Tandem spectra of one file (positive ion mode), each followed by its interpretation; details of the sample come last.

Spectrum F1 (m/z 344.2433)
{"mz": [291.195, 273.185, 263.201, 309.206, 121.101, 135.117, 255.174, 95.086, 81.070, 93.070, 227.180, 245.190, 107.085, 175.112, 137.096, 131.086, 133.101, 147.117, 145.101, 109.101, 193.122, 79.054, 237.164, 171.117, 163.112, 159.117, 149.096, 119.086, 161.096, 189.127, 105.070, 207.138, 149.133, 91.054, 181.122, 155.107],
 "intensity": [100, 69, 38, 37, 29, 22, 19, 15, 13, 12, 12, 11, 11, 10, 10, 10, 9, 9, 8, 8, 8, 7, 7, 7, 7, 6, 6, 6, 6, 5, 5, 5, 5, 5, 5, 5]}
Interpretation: Likely formula C18H30O5 ([M+NH4]+, ion C18H34NO5+). (p = 0.98). Observed at 547 s.
Assigned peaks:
79.054 = C6H7+
81.070 = C6H9+
91.054 = C7H7+
93.070 = C7H9+
95.086 = C7H11+
105.070 = C8H9+
107.085 = C8H11+
109.101 = C8H13+
119.086 = C9H11+
121.101 = C9H13+
131.086 = C10H11+
133.101 = C10H13+
135.117 = C10H15+
137.096 = C9H13O+
145.101 = C11H13+ loss of C7H21NO5
147.117 = C11H15+ loss of C7H19NO5
149.096 = C10H13O+ loss of C8H21NO4
149.133 = C11H17+ loss of C7H17NO5
155.107 = C9H15O2+ loss of C9H19NO3
159.117 = C12H15+ loss of C6H19NO5
161.096 = C11H13O+ loss of C7H21NO4
163.112 = C11H15O+ loss of C7H19NO4
171.117 = C13H15+ loss of C5H19NO5
175.112 = C12H15O+ loss of C6H19NO4
181.122 = C11H17O2+ loss of C7H17NO3
189.127 = C13H17O+ loss of C5H17NO4
227.180 = C17H23+ loss of CH11NO5
245.190 = C17H25O+ loss of CH9NO4
255.174 = C18H23O+ loss of H11NO4
263.201 = C17H27O2+ loss of CH7NO3
273.185 = C18H25O2+ loss of H9NO3
291.195 = C18H27O3+ loss of 2 H2O + NH3
309.206 = C18H29O4+ loss of H2O + NH3

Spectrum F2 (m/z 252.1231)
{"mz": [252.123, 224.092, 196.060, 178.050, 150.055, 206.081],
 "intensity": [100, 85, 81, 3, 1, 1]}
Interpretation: Composition C13H18NO4+; not identified further. Likely class: Pyridines and derivatives. (p = 1.00). Observed at 548 s.
Assigned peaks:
196.060 = C9H10NO4+ loss of C4H8
224.092 = C11H14NO4+ loss of C2H4
252.123 = C13H18NO4+ (precursor)

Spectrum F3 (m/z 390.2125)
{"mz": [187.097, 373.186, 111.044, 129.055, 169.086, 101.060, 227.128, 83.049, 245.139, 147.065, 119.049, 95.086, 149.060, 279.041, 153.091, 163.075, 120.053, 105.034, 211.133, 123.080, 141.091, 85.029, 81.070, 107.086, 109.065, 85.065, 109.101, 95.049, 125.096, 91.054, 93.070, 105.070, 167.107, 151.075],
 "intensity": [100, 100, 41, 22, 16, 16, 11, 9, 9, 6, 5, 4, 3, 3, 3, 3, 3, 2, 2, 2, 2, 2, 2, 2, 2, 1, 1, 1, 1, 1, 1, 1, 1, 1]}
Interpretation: Composition C18H32NO8+; not identified further. Likely class: Carboxylic acids and derivatives. (p = 1.00). Observed at 549 s.
Assigned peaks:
83.049 = C5H7O+
95.086 = C7H11+
101.060 = C5H9O2+
111.044 = C6H7O2+
119.049 = C8H7O+
129.055 = C6H9O3+
147.065 = C6H11O4+
169.086 = C9H13O3+
187.097 = C9H15O4+
227.128 = C12H19O4+ loss of C6H13NO4
245.139 = C12H21O5+ loss of C6H11NO3
373.186 = C18H29O8+ loss of NH3

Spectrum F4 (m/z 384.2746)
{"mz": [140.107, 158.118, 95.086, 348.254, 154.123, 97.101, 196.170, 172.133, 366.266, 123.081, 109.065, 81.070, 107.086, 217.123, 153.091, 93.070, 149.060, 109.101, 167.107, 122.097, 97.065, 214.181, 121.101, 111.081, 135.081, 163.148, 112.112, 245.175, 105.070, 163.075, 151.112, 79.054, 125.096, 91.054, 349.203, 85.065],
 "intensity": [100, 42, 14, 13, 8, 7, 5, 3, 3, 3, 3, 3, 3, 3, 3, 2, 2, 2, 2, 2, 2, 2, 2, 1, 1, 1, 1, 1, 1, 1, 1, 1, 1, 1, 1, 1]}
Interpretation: Likely formula C21H37NO5 ([M+H]+, ion C21H38NO5+). (p = 0.98). Observed at 550 s.
Chance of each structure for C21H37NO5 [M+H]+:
12% O=C(O)CCCCCCCCCCCC(=O)NCC1CCC(C(=O)O)CC1 (in silico)
88% something else
Assigned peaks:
95.086 = C7H11+
97.101 = C7H13+
140.107 = C8H14NO+
154.123 = C9H16NO+
158.118 = C8H16NO2+
196.170 = C12H22NO+ loss of C9H16O4
348.254 = C21H34NO3+ loss of 2 H2O

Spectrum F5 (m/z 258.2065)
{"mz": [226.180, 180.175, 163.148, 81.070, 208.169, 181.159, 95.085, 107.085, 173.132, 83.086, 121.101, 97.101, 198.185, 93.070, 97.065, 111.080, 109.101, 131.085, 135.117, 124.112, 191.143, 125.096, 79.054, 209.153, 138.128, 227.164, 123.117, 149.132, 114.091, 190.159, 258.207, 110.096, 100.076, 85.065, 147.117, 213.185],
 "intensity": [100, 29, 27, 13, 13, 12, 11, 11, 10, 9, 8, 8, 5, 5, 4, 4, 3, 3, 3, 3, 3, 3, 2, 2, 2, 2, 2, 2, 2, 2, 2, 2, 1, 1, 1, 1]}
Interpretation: Likely formula C14H27NO3 ([M+H]+, ion C14H28NO3+). Likely class: Fatty Acyls. (p = 0.99). Observed at 550 s.
Chance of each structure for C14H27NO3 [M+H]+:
9% COC(=O)CCCCCCCCCCCC(N)=O (in silico)
3% 14-amino-14-oxotetradecanoic acid, NC(=O)CCCCCCCCCCCCC(=O)O (in silico)
88% something else
Assigned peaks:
81.070 = C6H9+ loss of C8H19NO3
83.086 = C6H11+ loss of C8H17NO3
93.070 = C7H9+ loss of C7H19NO3
95.085 = C7H11+ loss of C7H17NO3
97.101 = C7H13+ loss of C7H15NO3
107.085 = C8H11+ loss of C6H17NO3
121.101 = C9H13+ loss of C5H15NO3
163.148 = C12H19+ loss of C2H9NO3
173.132 = C13H17+ loss of CH11NO3
180.175 = C12H22N+ loss of C2H6O3
181.159 = C12H21O+ loss of C2H7NO2
198.185 = C12H24NO+ loss of C2H4O2
208.169 = C13H22NO+ loss of CH6O2
226.180 = C13H24NO2+ loss of CH4O
258.207 = C14H28NO3+ (precursor)

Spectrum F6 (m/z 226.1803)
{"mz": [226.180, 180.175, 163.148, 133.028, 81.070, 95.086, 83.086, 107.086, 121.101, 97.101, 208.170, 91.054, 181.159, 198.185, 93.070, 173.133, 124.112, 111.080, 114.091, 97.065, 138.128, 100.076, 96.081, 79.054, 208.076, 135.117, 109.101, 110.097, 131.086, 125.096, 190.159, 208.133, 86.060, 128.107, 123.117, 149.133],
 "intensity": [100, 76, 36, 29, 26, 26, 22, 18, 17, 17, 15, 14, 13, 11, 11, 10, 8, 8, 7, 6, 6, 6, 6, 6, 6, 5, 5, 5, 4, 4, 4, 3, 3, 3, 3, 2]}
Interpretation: Composition C13H24NO2+; not identified further. (p = 1.00). Observed at 551 s.
Chance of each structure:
9% 13-amino-13-oxotridecanoic acid, NC(=O)CCCCCCCCCCCC(=O)O as [M+H-H2O]+ (in silico)
3% azacyclotetradecane-2,14-dione, O=C1CCCCCCCCCCCC(=O)N1 as [M+H]+
3% 12-(methylamino)-12-oxododecanoic acid, CNC(=O)CCCCCCCCCCC(=O)O as [M+H-H2O]+
85% something else
Assigned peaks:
79.054 = C6H7+ loss of C7H17NO2
81.070 = C6H9+ loss of C7H15NO2
83.086 = C6H11+ loss of C7H13NO2
86.060 = C4H8NO+ loss of C9H16O
91.054 = C7H7+ loss of C6H17NO2
93.070 = C7H9+ loss of C6H15NO2
95.086 = C7H11+ loss of C6H13NO2
96.081 = C6H10N+ loss of C7H14O2
97.065 = C6H9O+ loss of C7H15NO
97.101 = C7H13+ loss of C6H11NO2
100.076 = C5H10NO+ loss of C8H14O
107.086 = C8H11+ loss of C5H13NO2
109.101 = C8H13+ loss of C5H11NO2
110.097 = C7H12N+ loss of C6H12O2
111.080 = C7H11O+ loss of C6H13NO
114.091 = C6H12NO+ loss of C7H12O
121.101 = C9H13+ loss of C4H11NO2
123.117 = C9H15+ loss of C4H9NO2
124.112 = C8H14N+ loss of C5H10O2
125.096 = C8H13O+ loss of C5H11NO
128.107 = C7H14NO+ loss of C6H10O
131.086 = C10H11+ loss of C3H13NO2
135.117 = C10H15+ loss of C3H9NO2
138.128 = C9H16N+ loss of C4H8O2
163.148 = C12H19+ loss of CH5NO2
173.133 = C13H17+ loss of 2 H2O + NH3
180.175 = C12H22N+ loss of CH2O2
181.159 = C12H21O+ loss of CH3NO
190.159 = C13H20N+ loss of 2 H2O
198.185 = C12H24NO+ loss of CO
208.170 = C13H22NO+ loss of H2O
226.180 = C13H24NO2+ (precursor)

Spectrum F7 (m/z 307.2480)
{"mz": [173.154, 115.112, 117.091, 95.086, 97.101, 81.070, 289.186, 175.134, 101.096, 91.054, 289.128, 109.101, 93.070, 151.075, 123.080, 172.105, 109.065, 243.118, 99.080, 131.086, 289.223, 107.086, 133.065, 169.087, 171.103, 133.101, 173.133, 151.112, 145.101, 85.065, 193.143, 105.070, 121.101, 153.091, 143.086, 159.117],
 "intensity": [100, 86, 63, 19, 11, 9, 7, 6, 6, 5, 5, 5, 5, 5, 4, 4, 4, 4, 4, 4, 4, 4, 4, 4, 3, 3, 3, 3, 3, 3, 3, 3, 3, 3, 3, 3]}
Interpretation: Likely formula C16H34O5 ([M+H]+, ion C16H35O5+). Likely class: Organooxygen compounds. (p = 0.99). Observed at 553 s.
Assigned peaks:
81.070 = C6H9+
91.054 = C7H7+
93.070 = C7H9+
95.086 = C7H11+
97.101 = C7H13+
101.096 = C6H13O+
109.065 = C7H9O+ loss of C9H26O4
109.101 = C8H13+ loss of C8H22O5
115.112 = C7H15O+ loss of C9H20O4
117.091 = C6H13O2+ loss of C10H22O3
123.080 = C8H11O+ loss of C8H24O4
173.154 = C10H21O2+ loss of C6H14O3

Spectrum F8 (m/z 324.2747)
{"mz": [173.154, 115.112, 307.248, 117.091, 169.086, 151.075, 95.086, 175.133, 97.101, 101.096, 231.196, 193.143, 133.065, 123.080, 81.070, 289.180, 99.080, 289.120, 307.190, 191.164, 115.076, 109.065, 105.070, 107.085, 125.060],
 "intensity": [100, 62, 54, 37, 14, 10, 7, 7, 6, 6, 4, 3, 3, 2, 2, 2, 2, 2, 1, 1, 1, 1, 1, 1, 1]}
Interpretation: Likely formula C16H34O5 ([M+NH4]+, ion C16H38NO5+). Likely class: Organooxygen compounds. (p = 0.99). Observed at 553 s.
Chance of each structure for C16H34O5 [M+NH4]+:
45% CCCCOCC(C)OCC(C)OCC(C)OCC(C)O
16% 3-[3-[3-(3-butoxypropoxy)propoxy]propoxy]propan-1-ol, CCCCOCCCOCCCOCCCOCCCO
4% 2-[2-[2-(2-butoxypropoxy)propoxy]propoxy]propan-1-ol, CCCCOC(C)COC(C)COC(C)COC(C)CO
35% something else
Assigned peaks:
95.086 = C7H11+
97.101 = C7H13+
101.096 = C6H13O+
115.112 = C7H15O+
117.091 = C6H13O2+
173.154 = C10H21O2+ loss of C6H17NO3
175.133 = C9H19O3+ loss of C7H19NO2
231.196 = C13H27O3+ loss of C3H11NO2
307.248 = C16H35O5+ loss of NH3

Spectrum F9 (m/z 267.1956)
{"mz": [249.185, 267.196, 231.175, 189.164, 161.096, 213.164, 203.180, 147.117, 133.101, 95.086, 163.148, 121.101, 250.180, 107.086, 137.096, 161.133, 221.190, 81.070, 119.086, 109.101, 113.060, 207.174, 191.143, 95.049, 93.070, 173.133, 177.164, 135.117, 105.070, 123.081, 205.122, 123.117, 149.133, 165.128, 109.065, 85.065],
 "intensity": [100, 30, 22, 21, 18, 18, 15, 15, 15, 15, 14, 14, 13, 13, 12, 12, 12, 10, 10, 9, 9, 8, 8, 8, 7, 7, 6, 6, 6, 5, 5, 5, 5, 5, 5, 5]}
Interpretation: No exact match. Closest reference: 12,15-dihydroxy-7-methyl-8-oxabicyclo[11.3.0]hexadeca-2,10-dien-9-one, CC1CCCC=CC2CC(O)CC2C(O)C=CC(=O)O1 ([M+H-H2O]+ 263.1642), shifted by +4.0313 (+H4). Ion formula C16H27O3+. Treat the relationship as a lead only. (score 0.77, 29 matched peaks). Observed at 553 s.
Assigned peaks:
81.070 = C6H9+ loss of C10H18O3
93.070 = C7H9+ loss of C9H18O3
95.049 = C6H7O+ loss of C10H20O2
95.086 = C7H11+ loss of C9H16O3
105.070 = C8H9+ loss of C8H18O3
107.086 = C8H11+ loss of C8H16O3
109.101 = C8H13+ loss of C8H14O3
119.086 = C9H11+ loss of C7H16O3
121.101 = C9H13+ loss of C7H14O3
123.117 = C9H15+ loss of C7H12O3
133.101 = C10H13+ loss of C6H14O3
135.117 = C10H15+ loss of C6H12O3
137.096 = C9H13O+ loss of C7H14O2
147.117 = C11H15+ loss of C5H12O3
149.133 = C11H17+ loss of C5H10O3
161.133 = C12H17+ loss of C4H10O3
163.148 = C12H19+ loss of C4H8O3
173.133 = C13H17+ loss of C3H10O3
177.164 = C13H21+ loss of C3H6O3
189.164 = C14H21+ loss of C2H6O3
203.180 = C15H23+ loss of CH2O2 + H2O
207.174 = C14H23O+ loss of C2H4O2
213.164 = C16H21+ loss of 3 H2O
221.190 = C15H25O+ loss of CH2O2
231.175 = C16H23O+ loss of 2 H2O
249.185 = C16H25O2+ loss of H2O
267.196 = C16H27O3+ (precursor)

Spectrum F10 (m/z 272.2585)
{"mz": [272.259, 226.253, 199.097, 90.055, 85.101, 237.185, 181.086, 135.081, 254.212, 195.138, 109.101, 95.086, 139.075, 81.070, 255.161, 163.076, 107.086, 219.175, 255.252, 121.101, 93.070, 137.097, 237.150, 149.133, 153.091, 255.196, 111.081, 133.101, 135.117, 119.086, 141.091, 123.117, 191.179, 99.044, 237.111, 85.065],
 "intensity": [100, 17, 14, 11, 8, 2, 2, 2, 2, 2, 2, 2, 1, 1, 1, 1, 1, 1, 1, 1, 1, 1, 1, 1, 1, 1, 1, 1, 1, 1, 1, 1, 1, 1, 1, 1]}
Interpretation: Likely formula C16H33NO2 ([M+H]+, ion C16H34NO2+). Likely class: Carboxylic acids and derivatives. (p = 0.92). Observed at 555 s.
Assigned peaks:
81.070 = C6H9+ loss of C10H25NO2
85.101 = C6H13+ loss of C10H21NO2
90.055 = C3H8NO2+ loss of C13H26
93.070 = C7H9+ loss of C9H25NO2
95.086 = C7H11+ loss of C9H23NO2
107.086 = C8H11+ loss of C8H23NO2
109.101 = C8H13+ loss of C8H21NO2
121.101 = C9H13+ loss of C7H21NO2
137.097 = C9H13O+ loss of C7H21NO
149.133 = C11H17+ loss of C5H17NO2
226.253 = C15H32N+ loss of CH2O2
272.259 = C16H34NO2+ (precursor)

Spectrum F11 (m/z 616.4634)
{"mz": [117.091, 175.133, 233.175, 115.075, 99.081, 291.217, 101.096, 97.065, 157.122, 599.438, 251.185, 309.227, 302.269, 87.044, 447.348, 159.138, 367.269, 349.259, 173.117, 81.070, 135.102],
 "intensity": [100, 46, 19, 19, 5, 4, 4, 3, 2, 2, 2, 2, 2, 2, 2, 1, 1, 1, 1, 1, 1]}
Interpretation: PPG (10), CC(O)COC(C)COC(C)COC(C)COC(C)COC(C)COC(C)COC(C)COC(C)COC(C)CO or a close isomer (C30H62O11, [M+NH4]+). Likely class: Organooxygen compounds. (p = 0.95). Observed at 556 s.
Chance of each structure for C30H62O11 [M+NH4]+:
48% PPG (10), CC(O)COC(C)COC(C)COC(C)COC(C)COC(C)COC(C)COC(C)COC(C)COC(C)CO
10% CC(O)COC(C)COC(C)COC(C)COC(C)COCC(C)OCC(C)OCC(C)OCC(C)OCC(C)O
42% something else
Assigned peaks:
99.081 = C6H11O+
101.096 = C6H13O+
115.075 = C6H11O2+
117.091 = C6H13O2+
175.133 = C9H19O3+
233.175 = C12H25O4+
291.217 = C15H31O5+

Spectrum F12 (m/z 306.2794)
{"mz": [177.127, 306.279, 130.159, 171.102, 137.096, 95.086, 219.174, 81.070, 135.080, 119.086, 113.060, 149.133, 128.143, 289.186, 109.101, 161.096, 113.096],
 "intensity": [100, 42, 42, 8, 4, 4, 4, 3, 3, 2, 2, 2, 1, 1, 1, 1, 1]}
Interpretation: Likely formula C20H35NO ([M+H]+, ion C20H36NO+). Likely class: Benzene and substituted derivatives. (p = 0.77). Observed at 557 s.
Chance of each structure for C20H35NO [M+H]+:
34% 2-tert-butyl-6-[(dibutylamino)methyl]-4-methylphenol, CCCCN(CCCC)Cc1cc(C)cc(C(C)(C)C)c1O
4% 2-tert-butyl-4-[(dibutylamino)methyl]-6-methylphenol, CCCCN(CCCC)Cc1cc(C)c(O)c(C(C)(C)C)c1
62% something else
Assigned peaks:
95.086 = C7H11+
130.159 = C8H20N+ loss of C12H16O
137.096 = C9H13O+ loss of C11H23N
177.127 = C12H17O+ loss of C8H19N
219.174 = C15H23O+ loss of C5H13N
306.279 = C20H36NO+ (precursor)

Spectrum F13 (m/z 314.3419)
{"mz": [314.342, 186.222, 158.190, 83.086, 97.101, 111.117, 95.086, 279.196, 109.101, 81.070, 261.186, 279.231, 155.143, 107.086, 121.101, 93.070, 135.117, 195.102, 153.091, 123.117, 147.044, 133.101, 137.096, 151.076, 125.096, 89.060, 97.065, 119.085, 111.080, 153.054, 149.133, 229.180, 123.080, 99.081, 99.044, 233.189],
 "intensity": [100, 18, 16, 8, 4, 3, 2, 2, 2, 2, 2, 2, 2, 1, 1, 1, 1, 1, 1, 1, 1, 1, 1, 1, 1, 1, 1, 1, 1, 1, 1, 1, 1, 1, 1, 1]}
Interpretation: Composition C20H44NO+; not identified further. (p = 0.95). Observed at 557 s.
Assigned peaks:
81.070 = C6H9+
83.086 = C6H11+
95.086 = C7H11+
97.101 = C7H13+
109.101 = C8H13+
111.117 = C8H15+
123.117 = C9H15+ loss of C11H29NO
155.143 = C10H19O+ loss of C10H25N
158.190 = C10H24N+ loss of C10H20O
186.222 = C12H28N+ loss of C8H16O
314.342 = C20H44NO+ (precursor)

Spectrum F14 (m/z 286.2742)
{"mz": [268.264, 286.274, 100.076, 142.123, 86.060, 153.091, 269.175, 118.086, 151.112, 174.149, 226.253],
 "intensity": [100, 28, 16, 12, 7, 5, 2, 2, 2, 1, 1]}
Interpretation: Likely formula C17H35NO2 ([M+H]+, ion C17H36NO2+). (p = 0.87). Observed at 557 s.
Assigned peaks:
86.060 = C4H8NO+
100.076 = C5H10NO+ loss of C12H26O
142.123 = C8H16NO+ loss of C9H20O
268.264 = C17H34NO+ loss of H2O
286.274 = C17H36NO2+ (precursor)

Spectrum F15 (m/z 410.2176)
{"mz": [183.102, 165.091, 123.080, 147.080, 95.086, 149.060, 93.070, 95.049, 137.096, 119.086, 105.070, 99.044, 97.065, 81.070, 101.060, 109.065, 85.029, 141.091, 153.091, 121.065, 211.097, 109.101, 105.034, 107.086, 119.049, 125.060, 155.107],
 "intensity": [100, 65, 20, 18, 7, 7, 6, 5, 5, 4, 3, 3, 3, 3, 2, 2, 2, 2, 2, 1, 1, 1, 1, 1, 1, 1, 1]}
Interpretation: Likely formula C21H28O7 ([M+NH4]+, ion C21H32NO7+). (p = 0.98). Observed at 559 s.
Assigned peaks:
93.070 = C7H9+
95.049 = C6H7O+
95.086 = C7H11+
123.080 = C8H11O+
137.096 = C9H13O+
147.080 = C10H11O+
149.060 = C9H9O2+
165.091 = C10H13O2+
183.102 = C10H15O3+

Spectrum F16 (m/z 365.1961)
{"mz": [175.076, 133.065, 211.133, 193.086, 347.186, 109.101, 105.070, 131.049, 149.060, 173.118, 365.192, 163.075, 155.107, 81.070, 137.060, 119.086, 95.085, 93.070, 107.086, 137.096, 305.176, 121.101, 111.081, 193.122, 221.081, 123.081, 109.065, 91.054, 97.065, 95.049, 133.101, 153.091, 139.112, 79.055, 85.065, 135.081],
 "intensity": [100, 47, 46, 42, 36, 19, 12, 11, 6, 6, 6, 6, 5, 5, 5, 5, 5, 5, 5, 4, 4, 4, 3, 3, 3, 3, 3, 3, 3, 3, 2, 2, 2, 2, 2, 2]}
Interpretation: Likely formula C20H28O6 ([M+H]+, ion C20H29O6+). (p = 0.91). Observed at 559 s.
Chance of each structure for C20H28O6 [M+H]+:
40% 5-(4'-Hydroxyphenyl)-gamma-valerolactone-4'-O-glucuronide, CC1C(Oc2ccc(CC3CCC(=O)O3)cc2)OC(C(O)O)C(C)C1C
60% something else
Assigned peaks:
81.070 = C6H9+
93.070 = C7H9+
95.085 = C7H11+
105.070 = C8H9+
107.086 = C8H11+
109.101 = C8H13+
119.086 = C9H11+
131.049 = C9H7O+
133.065 = C9H9O+
137.060 = C8H9O2+
137.096 = C9H13O+
149.060 = C9H9O2+
155.107 = C9H15O2+
163.075 = C10H11O2+
173.118 = C9H17O3+ loss of C11H12O3
175.076 = C11H11O2+ loss of C9H18O4
193.086 = C11H13O3+ loss of C9H16O3
211.133 = C12H19O3+ loss of C8H10O3
305.176 = C18H25O4+ loss of C2H4O2
347.186 = C20H27O5+ loss of H2O
365.192 = C20H29O6+ (precursor)

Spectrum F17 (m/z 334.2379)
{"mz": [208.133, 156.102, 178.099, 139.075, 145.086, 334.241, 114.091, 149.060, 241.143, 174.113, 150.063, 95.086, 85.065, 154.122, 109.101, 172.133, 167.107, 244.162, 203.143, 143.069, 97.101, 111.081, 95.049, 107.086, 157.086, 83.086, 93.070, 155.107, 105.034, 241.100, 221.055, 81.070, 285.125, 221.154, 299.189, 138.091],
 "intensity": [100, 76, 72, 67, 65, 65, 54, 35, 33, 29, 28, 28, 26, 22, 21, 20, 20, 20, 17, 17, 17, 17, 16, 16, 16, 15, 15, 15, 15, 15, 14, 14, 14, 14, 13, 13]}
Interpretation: Unknown. Observed at 560 s.

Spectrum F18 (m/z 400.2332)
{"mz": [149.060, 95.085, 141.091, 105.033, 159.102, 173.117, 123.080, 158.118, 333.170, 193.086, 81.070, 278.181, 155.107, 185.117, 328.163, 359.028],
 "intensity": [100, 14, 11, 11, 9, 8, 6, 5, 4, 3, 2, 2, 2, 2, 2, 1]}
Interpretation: Likely formula C20H30O7 ([M+NH4]+, ion C20H34NO7+). (p = 0.93). Observed at 560 s.
Assigned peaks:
95.085 = C7H11+
105.033 = C7H5O+
123.080 = C8H11O+
141.091 = C8H13O2+
149.060 = C9H9O2+
158.118 = C8H16NO2+
159.102 = C8H15O3+
173.117 = C9H17O3+
333.170 = C19H25O5+ loss of CH9NO2

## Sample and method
Source given for the study: environmental samples
Acquired on: Q Exactive
Study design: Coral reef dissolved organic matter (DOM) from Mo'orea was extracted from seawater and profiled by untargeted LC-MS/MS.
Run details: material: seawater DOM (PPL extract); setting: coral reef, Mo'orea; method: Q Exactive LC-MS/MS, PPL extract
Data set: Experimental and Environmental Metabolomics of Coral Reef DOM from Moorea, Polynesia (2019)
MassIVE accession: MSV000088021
